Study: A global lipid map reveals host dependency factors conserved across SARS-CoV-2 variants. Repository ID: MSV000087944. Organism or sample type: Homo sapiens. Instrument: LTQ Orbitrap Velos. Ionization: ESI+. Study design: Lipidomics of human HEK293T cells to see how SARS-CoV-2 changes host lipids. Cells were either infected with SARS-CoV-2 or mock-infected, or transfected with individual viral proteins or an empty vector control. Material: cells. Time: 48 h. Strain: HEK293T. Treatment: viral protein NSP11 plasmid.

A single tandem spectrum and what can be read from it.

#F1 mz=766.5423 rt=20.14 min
strong (>30%): 146.983 184.074 [C5H15NO4P+] 341.307 [C21H41O3+] 625.522 [C41H69O4+ loss of C2H8NO4P] 707.502
medium (5-30%): 91.055 [C7H7+] 95.086 [C7H11+] 97.102 [C7H13+] 109.102 [C8H13+] 111.117 [C8H15+] 119.086 [C9H11+] 131.086 [C10H11+] 164.009 201.165 [C15H21+] 328.265 [C22H34NO+] 561.527 [C37H69O3+] 583.509
weak (<5%): 93.070 [C7H9+] 104.107 [C5H14NO+] 105.070 107.086 117.071 [C9H9+] 120.966 121.102 [C9H13+] 123.117 133.102 135.118 145.102 159.118 [C12H15+] 173.134 267.269 [C18H35O+] 359.262 395.317 [C24H43O4+] 602.525 624.508 706.490

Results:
F1 (766.5423): Composition C43H77NO8P+; not identified further.
